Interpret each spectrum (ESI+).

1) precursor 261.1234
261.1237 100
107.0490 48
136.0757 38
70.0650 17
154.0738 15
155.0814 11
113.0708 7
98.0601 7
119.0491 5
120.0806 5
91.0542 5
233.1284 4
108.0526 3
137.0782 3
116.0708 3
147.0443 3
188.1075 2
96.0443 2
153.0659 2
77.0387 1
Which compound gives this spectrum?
[M+H]+, C14H16N2O3, O=C1C(Cc2ccc(O)cc2)N=C(O)C2CCCN12, cyclo(tyrosyl-prolyl) [level 2]. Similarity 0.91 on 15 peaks. RT 111 s.
Peak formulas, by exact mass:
- m/z 261.1237 C14H17N2O3+ (precursor)
- m/z 233.1284 C13H17N2O2+ (loss of CO)
- m/z 188.1075 C12H14NO+ (loss of C2H3NO2)
- m/z 155.0814 C7H11N2O2+
- m/z 154.0738 C7H10N2O2+•
- m/z 153.0659 C7H9N2O2+
- m/z 147.0443 C9H7O2+
- m/z 136.0757 C8H10NO+ tyrosine immonium
- m/z 119.0491 C8H7O+
- m/z 113.0708 C5H9N2O+
- m/z 107.0490 C7H7O+ hydroxybenzyl
- m/z 98.0601 C5H8NO+
- m/z 91.0542 C7H7+ benzyl/tropylium
- m/z 70.0650 C4H8N+ pyrrolinium (proline/pyrrolidine immonium)

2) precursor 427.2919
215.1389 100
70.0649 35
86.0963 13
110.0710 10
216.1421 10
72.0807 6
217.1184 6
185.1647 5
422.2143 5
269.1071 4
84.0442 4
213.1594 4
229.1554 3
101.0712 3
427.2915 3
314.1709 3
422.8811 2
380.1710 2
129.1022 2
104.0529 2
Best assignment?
Likely formula C21H38N4O5 ([M+H]+, ion C21H39N4O5+). RT 113 s.
Peak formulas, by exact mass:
- m/z 427.2915 C21H39N4O5+ (precursor)
- m/z 217.1184 C9H17N2O4+
- m/z 215.1389 C10H19N2O3+
- m/z 185.1647 C10H21N2O+
- m/z 110.0710 C5H8N3+
- m/z 86.0963 C5H12N+
- m/z 72.0807 C4H10N+
- m/z 70.0649 C4H8N+
Structure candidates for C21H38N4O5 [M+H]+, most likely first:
- 0.07 CC(C)CC(NC(=O)C(N)C(C)C)C(=O)N1CCCC1C(=O)NC(C(=O)O)C(C)C
- 0.04 CCC(C)C(NC(=O)C(N)C(C)C)C(=O)N1CCCC1C(=O)NC(C(=O)O)C(C)C (in silico)
- 0.89 not listed

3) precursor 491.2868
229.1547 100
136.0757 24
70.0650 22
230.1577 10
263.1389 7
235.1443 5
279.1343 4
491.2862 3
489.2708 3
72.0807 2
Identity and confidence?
Likely formula C25H38N4O6 ([M+H]+, ion C25H39N4O6+). RT 112 s.
Peak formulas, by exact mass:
- m/z 491.2862 C25H39N4O6+ (precursor)
- m/z 263.1389 C14H19N2O3+
- m/z 235.1443 C13H19N2O2+
- m/z 229.1547 C11H21N2O3+
- m/z 136.0757 C8H10NO+
- m/z 70.0650 C4H8N+
Structure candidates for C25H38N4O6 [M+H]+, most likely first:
- 0.14 tyrosyl-l-valyl-l-prolyl-l-leucine, CC(C)CC(NC(=O)C1CCCN1C(=O)C(NC(=O)C(N)Cc1ccc(O)cc1)C(C)C)C(=O)O
- 0.04 CCC(C)C(NC(=O)C1CCCN1C(=O)C(NC(=O)C(N)Cc1ccc(O)cc1)C(C)C)C(=O)O (in silico)
- 0.82 not listed

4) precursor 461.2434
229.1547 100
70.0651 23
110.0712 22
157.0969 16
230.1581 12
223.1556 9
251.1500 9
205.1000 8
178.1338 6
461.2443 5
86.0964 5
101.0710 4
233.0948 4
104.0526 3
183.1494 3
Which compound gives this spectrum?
Ion formula C20H37N4O6S+; adduct and structure open. Likely class: Carboxylic acids and derivatives. RT 117 s.
Peak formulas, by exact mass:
- m/z 461.2443 C20H37N4O6S+ (precursor)
- m/z 251.1500 C12H19N4O2+
- m/z 229.1547 C11H21N2O3+
- m/z 223.1556 C11H19N4O+
- m/z 205.1000 C8H17N2O2S+
- m/z 178.1338 C10H16N3+
- m/z 157.0969 C7H13N2O2+
- m/z 110.0712 C5H8N3+
- m/z 101.0710 C4H9N2O+
- m/z 86.0964 C5H12N+
- m/z 70.0651 C4H8N+

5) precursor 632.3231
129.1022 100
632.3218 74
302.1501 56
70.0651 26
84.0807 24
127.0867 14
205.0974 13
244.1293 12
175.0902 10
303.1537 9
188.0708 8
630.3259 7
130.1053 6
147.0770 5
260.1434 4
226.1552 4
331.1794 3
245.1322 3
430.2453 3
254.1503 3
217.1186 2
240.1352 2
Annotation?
Likely formula C30H45N7O6S ([M+H]+, ion C30H46N7O6S+). Likely class: Polypeptides. RT 117 s.
Peak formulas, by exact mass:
- m/z 632.3218 C30H46N7O6S+ (precursor)
- m/z 244.1293 C10H18N3O4+
- m/z 205.0974 C11H13N2O2+
- m/z 175.0902 C7H15N2OS+
- m/z 147.0770 C5H11N2O3+
- m/z 129.1022 C6H13N2O+
- m/z 127.0867 C6H11N2O+
- m/z 84.0807 C5H10N+
- m/z 70.0651 C4H8N+
Structure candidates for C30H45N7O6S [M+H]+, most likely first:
- 0.54 CSCCC(NC(=O)C(C)N)C(=O)NC(CCCCN)C(=O)N1CCCC1C(=O)NC(Cc1c[nH]c2ccccc12)C(=O)O
- 0.46 not listed

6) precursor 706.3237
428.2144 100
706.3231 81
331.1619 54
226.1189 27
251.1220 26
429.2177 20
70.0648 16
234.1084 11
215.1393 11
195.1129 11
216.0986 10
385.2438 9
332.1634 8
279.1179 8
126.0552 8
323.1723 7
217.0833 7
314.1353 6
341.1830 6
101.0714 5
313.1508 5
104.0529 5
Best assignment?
Likely formula C32H47N7O9S ([M+H]+, ion C32H48N7O9S+). Likely class: Polypeptides. RT 117 s.
Peak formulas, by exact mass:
- m/z 706.3231 C32H48N7O9S+ (precursor)
- m/z 428.2144 C18H30N5O7+
- m/z 331.1619 C13H23N4O6+
- m/z 313.1508 C13H21N4O5+
- m/z 279.1179 C10H19N2O7+
- m/z 251.1220 C13H19N2OS+
- m/z 234.1084 C8H16N3O5+
- m/z 226.1189 C10H16N3O3+
- m/z 217.0833 C9H9N6O+
- m/z 215.1393 C10H19N2O3+
- m/z 195.1129 C10H15N2O2+
- m/z 126.0552 C6H8NO2+
- m/z 104.0529 C4H10NS+
- m/z 101.0714 C4H9N2O+
- m/z 70.0648 C4H8N+
Structure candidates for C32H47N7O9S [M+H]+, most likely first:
- 0.19 CSCCC(N)C(=O)NC(Cc1ccccc1)C(=O)N1CCCC1C(=O)N1CCCC1C(=O)NC(CCC(N)=O)C(=O)NC(CO)C(=O)O (in silico)
- 0.81 not listed

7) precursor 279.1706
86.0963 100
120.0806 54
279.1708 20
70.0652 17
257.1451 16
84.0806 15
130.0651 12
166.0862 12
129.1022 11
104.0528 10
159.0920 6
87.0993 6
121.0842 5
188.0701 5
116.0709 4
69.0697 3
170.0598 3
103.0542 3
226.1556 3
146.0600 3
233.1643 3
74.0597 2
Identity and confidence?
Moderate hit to H-Leu-Phe-OH, c1ccc(CC(NC(=O)C(N)CC(C)C)C(=O)O)cc1; C15H22N2O3 as [M+H]+. The formula is firmer than the structure. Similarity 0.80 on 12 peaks. RT 118 s.
Peak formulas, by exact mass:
- m/z 279.1708 C15H23N2O3+ (precursor)
- m/z 166.0862 C9H12NO2+
- m/z 159.0920 C10H11N2+
- m/z 129.1022 C6H13N2O+
- m/z 116.0709 C5H10NO2+
- m/z 86.0963 C5H12N+
- m/z 84.0806 C5H10N+
- m/z 70.0652 C4H8N+
- m/z 69.0697 C5H9+

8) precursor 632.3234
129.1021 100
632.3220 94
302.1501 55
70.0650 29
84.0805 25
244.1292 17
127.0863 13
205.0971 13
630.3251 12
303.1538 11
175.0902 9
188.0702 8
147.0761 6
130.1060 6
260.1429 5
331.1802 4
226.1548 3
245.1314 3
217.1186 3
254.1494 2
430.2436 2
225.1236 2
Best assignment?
Likely formula C30H45N7O6S ([M+H]+, ion C30H46N7O6S+). Likely class: Polypeptides. RT 118 s.
Peak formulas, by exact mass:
- m/z 632.3220 C30H46N7O6S+ (precursor)
- m/z 244.1292 C10H18N3O4+
- m/z 205.0971 C11H13N2O2+
- m/z 175.0902 C7H15N2OS+
- m/z 147.0761 C5H11N2O3+
- m/z 129.1021 C6H13N2O+
- m/z 127.0863 C6H11N2O+
- m/z 84.0805 C5H10N+
- m/z 70.0650 C4H8N+
Structure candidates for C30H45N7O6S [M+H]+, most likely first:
- 0.53 CSCCC(NC(=O)C(C)N)C(=O)NC(CCCCN)C(=O)N1CCCC1C(=O)NC(Cc1c[nH]c2ccccc12)C(=O)O
- 0.47 not listed

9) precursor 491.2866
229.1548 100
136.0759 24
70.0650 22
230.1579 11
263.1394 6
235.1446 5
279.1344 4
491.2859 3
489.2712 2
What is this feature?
Likely formula C25H38N4O6 ([M+H]+, ion C25H39N4O6+). RT 114 s.
Peak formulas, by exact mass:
- m/z 491.2859 C25H39N4O6+ (precursor)
- m/z 263.1394 C14H19N2O3+
- m/z 235.1446 C13H19N2O2+
- m/z 229.1548 C11H21N2O3+
- m/z 136.0759 C8H10NO+
- m/z 70.0650 C4H8N+
Structure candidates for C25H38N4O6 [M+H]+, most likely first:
- 0.14 tyrosyl-l-valyl-l-prolyl-l-leucine, CC(C)CC(NC(=O)C1CCCN1C(=O)C(NC(=O)C(N)Cc1ccc(O)cc1)C(C)C)C(=O)O
- 0.04 CCC(C)C(NC(=O)C1CCCN1C(=O)C(NC(=O)C(N)Cc1ccc(O)cc1)C(C)C)C(=O)O (in silico)
- 0.82 not listed

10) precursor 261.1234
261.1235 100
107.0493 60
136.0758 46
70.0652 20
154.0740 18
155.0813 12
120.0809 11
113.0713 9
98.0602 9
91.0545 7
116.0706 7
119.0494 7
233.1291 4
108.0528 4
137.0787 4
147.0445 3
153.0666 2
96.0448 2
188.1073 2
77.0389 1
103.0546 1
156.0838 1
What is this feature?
C14H16N2O3, seen as [M+H]+. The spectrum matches cyclo(tyrosyl-prolyl), O=C1C(Cc2ccc(O)cc2)N=C(O)C2CCCN12 (MSI level 2). Belongs to Carboxylic acids and derivatives. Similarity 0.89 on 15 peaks. RT 114 s.
Peak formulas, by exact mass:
- m/z 261.1235 C14H17N2O3+ (precursor)
- m/z 233.1291 C13H17N2O2+ (loss of CO)
- m/z 188.1073 C12H14NO+ (loss of C2H3NO2)
- m/z 155.0813 C7H11N2O2+
- m/z 154.0740 C7H10N2O2+•
- m/z 153.0666 C7H9N2O2+
- m/z 147.0445 C9H7O2+
- m/z 136.0758 C8H10NO+ tyrosine immonium
- m/z 119.0494 C8H7O+
- m/z 113.0713 C5H9N2O+
- m/z 107.0493 C7H7O+ hydroxybenzyl
- m/z 98.0602 C5H8NO+
- m/z 91.0545 C7H7+ benzyl/tropylium
- m/z 70.0652 C4H8N+ pyrrolinium (proline/pyrrolidine immonium)

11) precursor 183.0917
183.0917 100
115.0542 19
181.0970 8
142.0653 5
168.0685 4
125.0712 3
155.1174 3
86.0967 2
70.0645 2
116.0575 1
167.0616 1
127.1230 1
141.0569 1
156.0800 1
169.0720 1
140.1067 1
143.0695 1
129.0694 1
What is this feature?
Best structure, with high confidence: Harman, Cc1nccc2c1[nH]c1ccccc12 (C12H10N2, [M+H]+). RT 119 s.
Peak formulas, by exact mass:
- m/z 183.0917 C12H11N2+ (precursor)
- m/z 168.0685 C11H8N2+•
- m/z 156.0800 C11H10N+ (loss of HCN)
- m/z 142.0653 C10H8N+ (loss of C2H3N)
- m/z 115.0542 C9H7+ (loss of C3H4N2)
Structure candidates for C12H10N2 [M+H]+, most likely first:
- 0.93 Harman, Cc1nccc2c1[nH]c1ccccc12
- 0.07 not listed

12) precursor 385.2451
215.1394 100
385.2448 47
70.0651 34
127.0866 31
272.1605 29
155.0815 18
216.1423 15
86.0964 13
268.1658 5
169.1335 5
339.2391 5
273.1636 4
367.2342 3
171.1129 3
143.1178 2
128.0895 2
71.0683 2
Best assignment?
Likely formula C18H32N4O5 ([M+H]+, ion C18H33N4O5+). Likely class: Polypeptides. RT 111 s.
Peak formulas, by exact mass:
- m/z 385.2448 C18H33N4O5+ (precursor)
- m/z 339.2391 C17H31N4O3+ (loss of CH2O2)
- m/z 272.1605 C12H22N3O4+
- m/z 268.1658 C13H22N3O3+
- m/z 215.1394 C10H19N2O3+
- m/z 169.1335 C9H17N2O+
- m/z 155.0815 C7H11N2O2+
- m/z 127.0866 C6H11N2O+
- m/z 86.0964 C5H12N+
- m/z 70.0651 C4H8N+
Structure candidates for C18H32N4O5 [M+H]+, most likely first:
- 0.11 CCC(C)C(N)C(=O)NCC(=O)N1CCCC1C(=O)NC(C(=O)O)C(C)C (in silico)
- 0.11 CC(C)CC(N)C(=O)NCC(=O)N1CCCC1C(=O)NC(C(=O)O)C(C)C (in silico)
- 0.78 not listed

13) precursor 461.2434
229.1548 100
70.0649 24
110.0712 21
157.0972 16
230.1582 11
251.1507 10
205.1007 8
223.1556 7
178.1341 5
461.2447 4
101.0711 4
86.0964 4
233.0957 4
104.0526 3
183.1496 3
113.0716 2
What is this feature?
Ion formula C20H37N4O6S+; adduct and structure open. Likely class: Carboxylic acids and derivatives. RT 118 s.
Peak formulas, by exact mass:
- m/z 461.2447 C20H37N4O6S+ (precursor)
- m/z 251.1507 C12H19N4O2+
- m/z 229.1548 C11H21N2O3+
- m/z 223.1556 C11H19N4O+
- m/z 178.1341 C10H16N3+
- m/z 157.0972 C7H13N2O2+
- m/z 110.0712 C5H8N3+
- m/z 101.0711 C4H9N2O+
- m/z 86.0964 C5H12N+
- m/z 70.0649 C4H8N+

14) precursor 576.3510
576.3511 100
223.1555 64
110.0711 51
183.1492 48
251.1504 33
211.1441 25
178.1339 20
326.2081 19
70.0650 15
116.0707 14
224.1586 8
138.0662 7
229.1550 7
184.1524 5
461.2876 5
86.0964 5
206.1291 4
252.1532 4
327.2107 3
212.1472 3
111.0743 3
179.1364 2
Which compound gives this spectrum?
Likely formula C28H45N7O6 ([M+H]+, ion C28H46N7O6+). RT 111 s.
Peak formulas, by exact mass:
- m/z 576.3511 C28H46N7O6+ (precursor)
- m/z 251.1504 C12H19N4O2+
- m/z 229.1550 C11H21N2O3+
- m/z 223.1555 C11H19N4O+
- m/z 211.1441 C11H19N2O2+
- m/z 206.1291 C11H16N3O+
- m/z 178.1339 C10H16N3+
- m/z 138.0662 C6H8N3O+
- m/z 116.0707 C5H10NO2+
- m/z 110.0711 C5H8N3+
- m/z 86.0964 C5H12N+
- m/z 70.0650 C4H8N+
Structure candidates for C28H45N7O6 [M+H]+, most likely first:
- 0.30 CC(C)CC(NC(=O)C1CCCN1C(=O)C(CC(C)C)NC(=O)C(N)Cc1cnc[nH]1)C(=O)N1CCCC1C(=O)O
- 0.04 CC(C)CC(N)C(=O)NC(Cc1cnc[nH]1)C(=O)N1CCCC1C(=O)NC(CC(C)C)C(=O)N1CCCC1C(=O)O (in silico)
- 0.66 not listed

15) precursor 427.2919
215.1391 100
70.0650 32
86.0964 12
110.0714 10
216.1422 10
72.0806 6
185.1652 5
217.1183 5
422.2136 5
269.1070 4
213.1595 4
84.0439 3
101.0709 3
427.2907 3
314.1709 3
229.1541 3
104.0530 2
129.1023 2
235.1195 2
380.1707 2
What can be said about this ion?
Likely formula C21H38N4O5 ([M+H]+, ion C21H39N4O5+). Likely class: Polypeptides. RT 115 s.
Peak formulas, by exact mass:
- m/z 427.2907 C21H39N4O5+ (precursor)
- m/z 217.1183 C9H17N2O4+
- m/z 215.1391 C10H19N2O3+
- m/z 185.1652 C10H21N2O+
- m/z 110.0714 C5H8N3+
- m/z 86.0964 C5H12N+
- m/z 72.0806 C4H10N+
- m/z 70.0650 C4H8N+
Structure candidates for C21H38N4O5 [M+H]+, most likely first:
- 0.07 CC(C)CC(NC(=O)C(N)C(C)C)C(=O)N1CCCC1C(=O)NC(C(=O)O)C(C)C
- 0.04 CCC(C)C(NC(=O)C(N)C(C)C)C(=O)N1CCCC1C(=O)NC(C(=O)O)C(C)C (in silico)
- 0.89 not listed

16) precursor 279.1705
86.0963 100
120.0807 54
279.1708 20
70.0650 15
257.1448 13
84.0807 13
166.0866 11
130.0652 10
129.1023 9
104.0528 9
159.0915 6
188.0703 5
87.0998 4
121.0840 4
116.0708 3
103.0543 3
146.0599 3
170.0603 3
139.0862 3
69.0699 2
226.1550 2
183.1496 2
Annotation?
Likely formula C15H22N2O3 ([M+H]+, ion C15H23N2O3+). RT 120 s.
Peak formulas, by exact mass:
- m/z 279.1708 C15H23N2O3+ (precursor)
- m/z 166.0866 C9H12NO2+
- m/z 159.0915 C10H11N2+
- m/z 130.0652 C9H8N+
- m/z 129.1023 C6H13N2O+
- m/z 86.0963 C5H12N+
- m/z 84.0807 C5H10N+
- m/z 70.0650 C4H8N+

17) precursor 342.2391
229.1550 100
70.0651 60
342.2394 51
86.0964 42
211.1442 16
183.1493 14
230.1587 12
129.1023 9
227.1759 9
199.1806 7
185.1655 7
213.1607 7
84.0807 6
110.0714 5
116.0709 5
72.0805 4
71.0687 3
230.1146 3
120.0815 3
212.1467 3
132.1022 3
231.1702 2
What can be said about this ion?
diprotin A, C17H31N3O4, [M+H]+, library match (level 2). SMILES CCC(C)C(N)C(=O)N1CCCC1C(=O)NC(C(=O)O)C(C)CC Isomers are not excluded. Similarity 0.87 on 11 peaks. RT 118 s.
Peak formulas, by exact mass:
- m/z 342.2394 C17H32N3O4+ (precursor)
- m/z 229.1550 C11H21N2O3+
- m/z 211.1442 C11H19N2O2+
- m/z 132.1022 C6H14NO2+
- m/z 129.1023 C6H13N2O+
- m/z 116.0709 C5H10NO2+
- m/z 86.0964 C5H12N+
- m/z 84.0807 C5H10N+
- m/z 72.0805 C4H10N+
- m/z 70.0651 C4H8N+

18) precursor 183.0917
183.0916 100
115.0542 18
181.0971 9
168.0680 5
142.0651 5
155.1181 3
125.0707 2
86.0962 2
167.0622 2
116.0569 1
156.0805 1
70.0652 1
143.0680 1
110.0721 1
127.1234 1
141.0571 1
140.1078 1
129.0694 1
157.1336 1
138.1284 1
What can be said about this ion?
Best structure, with high confidence: Harman, Cc1nccc2c1[nH]c1ccccc12 (C12H10N2, [M+H]+). Likely class: Harmala alkaloids. RT 117 s.
Peak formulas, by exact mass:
- m/z 183.0916 C12H11N2+ (precursor)
- m/z 168.0680 C11H8N2+•
- m/z 156.0805 C11H10N+ (loss of HCN)
- m/z 142.0651 C10H8N+ (loss of C2H3N)
- m/z 115.0542 C9H7+ (loss of C3H4N2)
Structure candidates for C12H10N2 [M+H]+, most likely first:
- 0.93 Harman, Cc1nccc2c1[nH]c1ccccc12
- 0.07 not listed

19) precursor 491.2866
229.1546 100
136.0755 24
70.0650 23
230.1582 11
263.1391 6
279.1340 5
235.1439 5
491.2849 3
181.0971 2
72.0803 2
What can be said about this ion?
Likely formula C25H38N4O6 ([M+H]+, ion C25H39N4O6+). RT 113 s.
Peak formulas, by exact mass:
- m/z 491.2849 C25H39N4O6+ (precursor)
- m/z 279.1340 C14H19N2O4+
- m/z 263.1391 C14H19N2O3+
- m/z 235.1439 C13H19N2O2+
- m/z 229.1546 C11H21N2O3+
- m/z 136.0755 C8H10NO+
- m/z 70.0650 C4H8N+
Structure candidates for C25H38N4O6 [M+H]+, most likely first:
- 0.14 tyrosyl-l-valyl-l-prolyl-l-leucine, CC(C)CC(NC(=O)C1CCCN1C(=O)C(NC(=O)C(N)Cc1ccc(O)cc1)C(C)C)C(=O)O
- 0.04 CCC(C)C(NC(=O)C1CCCN1C(=O)C(NC(=O)C(N)Cc1ccc(O)cc1)C(C)C)C(=O)O (in silico)
- 0.82 not listed

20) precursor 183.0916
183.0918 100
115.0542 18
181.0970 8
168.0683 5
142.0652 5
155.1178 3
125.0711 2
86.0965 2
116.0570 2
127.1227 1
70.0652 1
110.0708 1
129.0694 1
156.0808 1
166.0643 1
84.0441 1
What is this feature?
Best structure, with high confidence: Harman, Cc1nccc2c1[nH]c1ccccc12 (C12H10N2, [M+H]+). Likely class: Harmala alkaloids. RT 116 s.
Peak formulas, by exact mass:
- m/z 183.0918 C12H11N2+ (precursor)
- m/z 168.0683 C11H8N2+•
- m/z 142.0652 C10H8N+ (loss of C2H3N)
- m/z 129.0694 C10H9+ (loss of C2H2N2)
- m/z 115.0542 C9H7+ (loss of C3H4N2)
Structure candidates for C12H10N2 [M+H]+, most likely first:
- 0.93 Harman, Cc1nccc2c1[nH]c1ccccc12
- 0.07 not listed

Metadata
Mass spectrometer: impact
Run type: blank
Project: Burkholderia trimethoprim LB
Keywords: Burkholderia, Trimethoprim
